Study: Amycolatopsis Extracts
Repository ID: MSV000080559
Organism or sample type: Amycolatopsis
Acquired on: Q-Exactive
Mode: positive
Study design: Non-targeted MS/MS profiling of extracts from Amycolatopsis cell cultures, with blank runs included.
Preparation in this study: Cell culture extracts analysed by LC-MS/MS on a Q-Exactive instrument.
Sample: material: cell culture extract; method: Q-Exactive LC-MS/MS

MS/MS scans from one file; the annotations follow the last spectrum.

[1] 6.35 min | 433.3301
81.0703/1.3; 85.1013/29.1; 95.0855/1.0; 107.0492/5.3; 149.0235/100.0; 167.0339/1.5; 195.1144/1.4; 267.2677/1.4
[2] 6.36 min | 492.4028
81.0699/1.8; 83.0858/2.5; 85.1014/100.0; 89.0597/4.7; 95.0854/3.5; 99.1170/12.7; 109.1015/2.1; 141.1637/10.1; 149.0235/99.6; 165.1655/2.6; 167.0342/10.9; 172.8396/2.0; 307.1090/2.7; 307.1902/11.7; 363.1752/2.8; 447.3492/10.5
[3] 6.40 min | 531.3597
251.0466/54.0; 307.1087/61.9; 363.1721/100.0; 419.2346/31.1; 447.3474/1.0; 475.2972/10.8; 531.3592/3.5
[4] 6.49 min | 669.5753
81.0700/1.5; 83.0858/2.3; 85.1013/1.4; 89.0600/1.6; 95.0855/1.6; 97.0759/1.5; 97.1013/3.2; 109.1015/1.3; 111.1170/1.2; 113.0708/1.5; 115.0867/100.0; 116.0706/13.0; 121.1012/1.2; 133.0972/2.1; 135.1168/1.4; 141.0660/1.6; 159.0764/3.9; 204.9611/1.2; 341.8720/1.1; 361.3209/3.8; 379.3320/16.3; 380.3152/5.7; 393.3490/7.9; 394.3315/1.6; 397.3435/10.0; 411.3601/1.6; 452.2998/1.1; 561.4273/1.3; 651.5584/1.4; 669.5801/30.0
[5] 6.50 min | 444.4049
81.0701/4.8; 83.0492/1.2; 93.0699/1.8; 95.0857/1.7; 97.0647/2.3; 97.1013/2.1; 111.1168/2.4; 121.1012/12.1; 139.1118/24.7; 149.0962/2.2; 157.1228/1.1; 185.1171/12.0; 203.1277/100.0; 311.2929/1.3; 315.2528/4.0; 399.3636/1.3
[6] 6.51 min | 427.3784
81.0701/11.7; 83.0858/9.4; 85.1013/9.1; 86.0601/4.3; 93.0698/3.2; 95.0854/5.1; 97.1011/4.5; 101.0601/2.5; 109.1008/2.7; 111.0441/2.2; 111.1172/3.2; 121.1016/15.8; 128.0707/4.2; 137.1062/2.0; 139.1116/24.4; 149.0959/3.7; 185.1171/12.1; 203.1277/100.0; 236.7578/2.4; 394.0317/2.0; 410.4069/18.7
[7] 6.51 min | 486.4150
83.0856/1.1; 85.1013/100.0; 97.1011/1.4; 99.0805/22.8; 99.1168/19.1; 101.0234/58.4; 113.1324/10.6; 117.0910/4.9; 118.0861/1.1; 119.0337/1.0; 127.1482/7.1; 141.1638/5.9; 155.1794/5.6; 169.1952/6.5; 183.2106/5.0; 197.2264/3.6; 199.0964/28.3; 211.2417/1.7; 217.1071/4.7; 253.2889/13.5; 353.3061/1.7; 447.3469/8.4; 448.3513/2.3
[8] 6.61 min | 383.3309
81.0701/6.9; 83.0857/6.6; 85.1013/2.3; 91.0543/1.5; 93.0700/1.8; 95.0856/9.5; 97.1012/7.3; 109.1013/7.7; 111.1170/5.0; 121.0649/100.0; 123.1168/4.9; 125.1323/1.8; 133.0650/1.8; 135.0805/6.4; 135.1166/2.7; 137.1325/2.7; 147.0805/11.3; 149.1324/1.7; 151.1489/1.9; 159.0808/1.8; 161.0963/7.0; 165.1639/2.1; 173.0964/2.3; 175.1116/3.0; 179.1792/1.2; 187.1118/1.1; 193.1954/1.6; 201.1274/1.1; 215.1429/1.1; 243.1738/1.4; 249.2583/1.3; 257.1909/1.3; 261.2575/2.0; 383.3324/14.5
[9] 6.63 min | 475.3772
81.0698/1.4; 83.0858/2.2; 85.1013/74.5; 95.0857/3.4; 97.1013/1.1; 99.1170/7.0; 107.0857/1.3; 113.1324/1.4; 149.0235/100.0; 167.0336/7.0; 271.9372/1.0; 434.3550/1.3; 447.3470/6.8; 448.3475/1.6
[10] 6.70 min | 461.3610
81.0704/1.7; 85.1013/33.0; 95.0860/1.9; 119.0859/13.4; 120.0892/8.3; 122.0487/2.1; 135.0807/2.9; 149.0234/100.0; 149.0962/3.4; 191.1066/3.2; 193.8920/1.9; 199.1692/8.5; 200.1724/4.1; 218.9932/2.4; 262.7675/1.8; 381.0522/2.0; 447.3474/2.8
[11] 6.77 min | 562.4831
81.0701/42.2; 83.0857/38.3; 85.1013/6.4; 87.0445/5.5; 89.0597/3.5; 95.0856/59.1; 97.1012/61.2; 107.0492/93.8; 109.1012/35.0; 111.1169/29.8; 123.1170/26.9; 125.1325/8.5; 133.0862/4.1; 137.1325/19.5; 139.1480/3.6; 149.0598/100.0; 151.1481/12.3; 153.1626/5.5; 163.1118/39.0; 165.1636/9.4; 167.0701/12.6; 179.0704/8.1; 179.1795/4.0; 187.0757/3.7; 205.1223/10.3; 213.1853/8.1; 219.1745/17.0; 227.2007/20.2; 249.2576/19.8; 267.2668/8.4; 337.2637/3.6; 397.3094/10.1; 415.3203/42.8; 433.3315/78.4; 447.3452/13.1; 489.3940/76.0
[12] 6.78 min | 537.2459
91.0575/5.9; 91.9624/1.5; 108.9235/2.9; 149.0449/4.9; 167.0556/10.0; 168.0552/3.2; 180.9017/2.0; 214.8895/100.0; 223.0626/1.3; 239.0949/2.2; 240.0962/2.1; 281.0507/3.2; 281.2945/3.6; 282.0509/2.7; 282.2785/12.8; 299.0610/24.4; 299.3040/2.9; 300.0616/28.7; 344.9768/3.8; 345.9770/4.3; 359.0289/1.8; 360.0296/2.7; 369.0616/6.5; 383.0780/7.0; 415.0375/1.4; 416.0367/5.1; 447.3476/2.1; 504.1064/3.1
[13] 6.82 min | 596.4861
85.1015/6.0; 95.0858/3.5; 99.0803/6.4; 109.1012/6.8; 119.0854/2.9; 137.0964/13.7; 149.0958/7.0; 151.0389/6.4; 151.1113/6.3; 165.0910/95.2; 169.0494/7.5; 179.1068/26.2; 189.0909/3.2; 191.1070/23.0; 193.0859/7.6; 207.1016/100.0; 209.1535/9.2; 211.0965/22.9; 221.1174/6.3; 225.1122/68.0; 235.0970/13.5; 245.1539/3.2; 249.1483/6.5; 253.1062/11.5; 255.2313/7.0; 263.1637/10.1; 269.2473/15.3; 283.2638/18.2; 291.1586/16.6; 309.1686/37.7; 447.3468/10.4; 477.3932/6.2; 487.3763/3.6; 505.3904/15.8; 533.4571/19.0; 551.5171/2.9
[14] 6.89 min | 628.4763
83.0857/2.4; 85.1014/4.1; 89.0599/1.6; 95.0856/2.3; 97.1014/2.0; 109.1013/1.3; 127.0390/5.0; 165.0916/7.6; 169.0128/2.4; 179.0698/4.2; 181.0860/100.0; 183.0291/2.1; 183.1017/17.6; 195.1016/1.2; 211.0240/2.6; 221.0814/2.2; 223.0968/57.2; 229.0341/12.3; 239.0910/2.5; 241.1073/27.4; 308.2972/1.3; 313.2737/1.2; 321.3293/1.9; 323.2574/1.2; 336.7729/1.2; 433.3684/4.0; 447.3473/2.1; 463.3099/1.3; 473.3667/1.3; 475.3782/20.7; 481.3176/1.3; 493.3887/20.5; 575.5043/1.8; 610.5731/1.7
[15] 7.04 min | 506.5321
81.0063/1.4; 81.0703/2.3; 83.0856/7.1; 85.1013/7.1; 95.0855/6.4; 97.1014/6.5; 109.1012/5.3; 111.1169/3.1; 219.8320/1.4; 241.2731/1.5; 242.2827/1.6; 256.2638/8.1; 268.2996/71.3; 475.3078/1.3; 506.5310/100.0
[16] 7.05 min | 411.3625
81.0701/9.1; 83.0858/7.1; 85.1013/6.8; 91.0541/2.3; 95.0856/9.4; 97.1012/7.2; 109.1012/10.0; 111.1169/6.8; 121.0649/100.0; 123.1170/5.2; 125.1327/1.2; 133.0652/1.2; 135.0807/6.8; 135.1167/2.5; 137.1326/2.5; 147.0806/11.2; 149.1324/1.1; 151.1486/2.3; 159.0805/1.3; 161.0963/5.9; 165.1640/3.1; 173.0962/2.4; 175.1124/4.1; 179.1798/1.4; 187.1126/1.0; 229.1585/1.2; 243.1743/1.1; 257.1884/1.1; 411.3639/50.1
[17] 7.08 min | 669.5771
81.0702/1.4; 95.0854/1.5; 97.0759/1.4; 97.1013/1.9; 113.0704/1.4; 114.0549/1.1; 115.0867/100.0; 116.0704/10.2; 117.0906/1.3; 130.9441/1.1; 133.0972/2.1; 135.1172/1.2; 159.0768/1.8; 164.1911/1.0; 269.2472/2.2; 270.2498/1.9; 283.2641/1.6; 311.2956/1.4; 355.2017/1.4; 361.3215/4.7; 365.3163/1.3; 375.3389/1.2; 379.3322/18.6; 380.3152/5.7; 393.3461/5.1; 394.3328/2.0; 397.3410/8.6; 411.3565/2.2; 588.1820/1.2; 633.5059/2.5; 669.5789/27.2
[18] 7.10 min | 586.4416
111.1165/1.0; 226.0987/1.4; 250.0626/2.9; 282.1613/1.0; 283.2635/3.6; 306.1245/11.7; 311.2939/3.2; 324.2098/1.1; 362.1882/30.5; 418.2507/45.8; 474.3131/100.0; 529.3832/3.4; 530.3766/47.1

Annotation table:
1 (433.3301): Ion C27H45O4+, likely [M+H]+ of C27H44O4; structure open.
Annotated peaks: 85.1013 C6H13+ | 107.0492 C7H7O+ | 149.0235 C8H5O3+
2 (492.4028): Ion C30H54NO4+, likely [M+NH4]+ of C30H50O4; structure open. Class: Benzene and substituted derivatives.
Candidates for C30H50O4 [M+NH4]+, with the chance of each: Diundecyl phthalate, CCCCCCCCCCCOC(=O)c1ccccc1C(=O)OCCCCCCCCCCC (0.04) | bis(9-methyldecyl) benzene-1,4-dicarboxylate, CC(C)CCCCCCCCOC(=O)c1ccc(C(=O)OCCCCCCCCC(C)C)cc1 (0.03) | CCCCCCCCCCCCOC(=O)c1ccc(C(=O)OCCCCCCCCCC)cc1 (in silico) (0.03) | something else (0.90)
Annotated peaks: 85.1014 C6H13+ | 99.1170 C7H15+ | 141.1637 C10H21+ | 149.0235 C8H5O3+ | 167.0342 C8H7O4+ | 307.1902 C18H27O4+ | 447.3492 C28H47O4+
3 (531.3597): Ion C32H52O4P+, likely [M+H]+ of C32H51O4P; structure open. Class: Organic phosphoric acids and derivatives.
Candidates for C32H51O4P [M+H]+, with the chance of each: CCCCOP(=O)(Oc1ccc(C(C)(C)C)cc1C(C)(C)C)Oc1ccc(C(C)(C)C)cc1C(C)(C)C (in silico) (0.16) | something else (0.84)
Annotated peaks: 251.0466 C12H12O4P+ | 307.1087 C16H20O4P+ | 363.1721 C20H28O4P+ | 419.2346 C24H36O4P+ | 475.2972 C28H44O4P+ | 531.3592 C32H52O4P+ precursor
4 (669.5753): Ion C39H77N2O6+, likely [M+H]+ of C39H76N2O6; structure open. Class: Carboxylic acids and derivatives.
Candidates for C39H76N2O6 [M+H]+, with the chance of each: CCCCCCCCCCCCCCCC(CC(=O)NC(CCCN)C(=O)O)OC(=O)CC(O)CCCCCCCCCCCCC (in silico) (0.06) | CC(C)CCCCCCCCCCCC(O)CC(=O)OC(CCCCCCCCCCCC(C)C)CC(=O)NC(CCCN)C(=O)O (in silico) (0.04) | something else (0.90)
Annotated peaks: 115.0867 C5H11N2O+ | 116.0706 C5H10NO2+ | 379.3320 C23H43N2O2+ | 380.3152 C23H42NO3+ | 393.3490 C24H45N2O2+ | 397.3435 C23H45N2O3+ | 669.5801 C39H77N2O6+ precursor
5 (444.4049): Ion formula C26H54NO4+; adduct and structure open. Class: Fatty Acyls.
Annotated peaks: 81.0701 C6H9+ | 121.1012 C9H13+ | 139.1118 C9H15O+ | 185.1171 C10H17O3+ | 203.1277 C10H19O4+ | 315.2528 C18H35O4+
6 (427.3784): Ion C26H51O4+, likely [M+H]+ of C26H50O4; structure open. Class: Fatty Acyls.
Candidates for C26H50O4 [M+H]+, with the chance of each: bis (2ethylhexyl) sebacate, CCCCC(CC)COC(=O)CCCCCCCCC(=O)OCC(CC)CCCC (0.23) | Dioctyl sebacate, CCCCCCCCOC(=O)CCCCCCCCC(=O)OCCCCCCCC (0.09) | 10-O-(2-ethylhexyl) 1-O-octyl decanedioate, CCCCCCCCOC(=O)CCCCCCCCC(=O)OCC(CC)CCCC (0.05) | bis(6-methylheptyl) decanedioate, CC(C)CCCCCOC(=O)CCCCCCCCC(=O)OCCCCCC(C)C (0.04) | something else (0.59)
Annotated peaks: 81.0701 C6H9+ | 83.0858 C6H11+ | 85.1013 C6H13+ | 95.0854 C7H11+ | 97.1011 C7H13+ | 121.1016 C9H13+ | 139.1116 C9H15O+ | 185.1171 C10H17O3+ | 203.1277 C10H19O4+
7 (486.4150): Ion C28H56NO5+, likely [M+NH4]+ of C28H52O5; structure open.
Annotated peaks: 85.1013 C6H13+ | 99.0805 C6H11O+ | 99.1168 C7H15+ | 101.0234 C4H5O3+ | 113.1324 C8H17+ | 117.0910 C6H13O2+ | 127.1482 C9H19+ | 141.1638 C10H21+ | 155.1794 C11H23+ | 169.1952 C12H25+ | 183.2106 C13H27+ | 199.0964 C10H15O4+ | 217.1071 C10H17O5+ | 253.2889 C18H37+
8 (383.3309): Ion formula C27H43O+; adduct and structure open.
Annotated peaks: 81.0701 C6H9+ | 83.0857 C6H11+ | 95.0856 C7H11+ | 97.1012 C7H13+ | 109.1013 C8H13+ | 111.1170 C8H15+ | 121.0649 C8H9O+ | 123.1168 C9H15+ | 135.0805 C9H11O+ | 147.0805 C10H11O+ | 161.0963 C11H13O+ | 383.3324 C27H43O+ precursor
9 (475.3772): Ion formula C30H51O4+; adduct and structure open.
Annotated peaks: 85.1013 C6H13+ | 99.1170 C7H15+ | 149.0235 C8H5O3+ | 167.0336 C8H7O4+ | 447.3470 C28H47O4+
10 (461.3610): Ion formula C29H49O4+; adduct and structure open.
Annotated peaks: 85.1013 C6H13+ | 119.0859 C9H11+ | 149.0234 C8H5O3+ | 199.1692 C12H23O2+
11 (562.4831): Ion C35H64NO4+, likely [M+NH4]+ of C35H60O4; structure open.
Annotated peaks: 81.0701 C6H9+ | 83.0857 C6H11+ | 85.1013 C6H13+ | 87.0445 C4H7O2+ | 95.0856 C7H11+ | 97.1012 C7H13+ | 107.0492 C7H7O+ | 109.1012 C8H13+ | 111.1169 C8H15+ | 123.1170 C9H15+ | 125.1325 C9H17+ | 137.1325 C10H17+ | 149.0598 C9H9O2+ | 151.1481 C11H19+ | 163.1118 C11H15O+ | 165.1636 C12H21+ | 167.0701 C9H11O3+ | 179.0704 C10H11O3+ | 179.1795 C13H23+ | 205.1223 C13H17O2+ | 213.1853 C13H25O2+ | 219.1745 C15H23O+ | 227.2007 C14H27O2+ | 249.2576 C18H33+ | 433.3315 C27H45O4+ | 447.3452 C28H47O4+ | 489.3940 C31H53O4+
12 (537.2459): Not annotated.
13 (596.4861): Ion C35H66NO6+, likely [M+NH4]+ of C35H62O6; structure open.
Annotated peaks: 85.1015 C6H13+ | 99.0803 C6H11O+ | 109.1012 C8H13+ | 137.0964 C9H13O+ | 149.0958 C10H13O+ | 151.0389 C8H7O3+ | 151.1113 C10H15O+ | 165.0910 C10H13O2+ | 169.0494 C8H9O4+ | 179.1068 C11H15O2+ | 191.1070 C12H15O2+ | 193.0859 C11H13O3+ | 207.1016 C12H15O3+ | 209.1535 C13H21O2+ | 211.0965 C11H15O4+ | 221.1174 C13H17O3+ | 225.1122 C12H17O4+ | 235.0970 C13H15O4+ | 249.1483 C15H21O3+ | 253.1062 C13H17O5+ | 255.2313 C16H31O2+ | 263.1637 C16H23O3+ | 269.2473 C17H33O2+ | 283.2638 C18H35O2+ | 291.1586 C17H23O4+ | 309.1686 C17H25O5+ | 477.3932 C30H53O4+ | 533.4571 C34H61O4+
14 (628.4763): Not annotated.
15 (506.5321): Ion formula C34H68NO+; adduct and structure open. Class: Fatty Acyls.
Annotated peaks: 83.0856 C6H11+ | 85.1013 C6H13+ | 95.0855 C7H11+ | 97.1014 C7H13+ | 109.1012 C8H13+ | 111.1169 C8H15+ | 256.2638 C16H34NO+ | 268.2996 C18H38N+ | 506.5310 C34H68NO+ precursor
16 (411.3625): Ion formula C29H47O+; adduct and structure open.
Candidates for C29H46O [M+H]+, with the chance of each: stigmast-1,4-dien-3-one, CCC(CCC(C)C1CCC2C3CCC4=CC(=O)C=CC4(C)C3CCC12C)C(C)C (0.40) | 5DFB5B8A-B23B-476A-A16D-E3081D5A7195, CCC(CCC(C)C1CCC2C3CCC4=CC=CC(=O)C4(C)C3CCC12C)C(C)C (0.04) | something else (0.56)
Annotated peaks: 81.0701 C6H9+ | 83.0858 C6H11+ | 85.1013 C6H13+ | 95.0856 C7H11+ | 97.1012 C7H13+ | 109.1012 C8H13+ | 111.1169 C8H15+ | 121.0649 C8H9O+ | 123.1170 C9H15+ | 135.0807 C9H11O+ | 147.0806 C10H11O+ | 161.0963 C11H13O+ | 175.1124 C12H15O+ | 411.3639 C29H47O+ precursor
17 (669.5771): Ion C39H77N2O6+, likely [M+H]+ of C39H76N2O6; structure open. Class: Carboxylic acids and derivatives.
Candidates for C39H76N2O6 [M+H]+, with the chance of each: CCCCCCCCCCCCCCCC(CC(=O)NC(CCCN)C(=O)O)OC(=O)CC(O)CCCCCCCCCCCCC (in silico) (0.06) | CC(C)CCCCCCCCCCCC(O)CC(=O)OC(CCCCCCCCCCCC(C)C)CC(=O)NC(CCCN)C(=O)O (in silico) (0.04) | something else (0.90)
Annotated peaks: 115.0867 C5H11N2O+ | 116.0704 C5H10NO2+ | 361.3215 C23H41N2O+ | 379.3322 C23H43N2O2+ | 380.3152 C23H42NO3+ | 393.3461 C24H45N2O2+ | 397.3410 C23H45N2O3+ | 669.5789 C39H77N2O6+ precursor
18 (586.4416): No annotation.
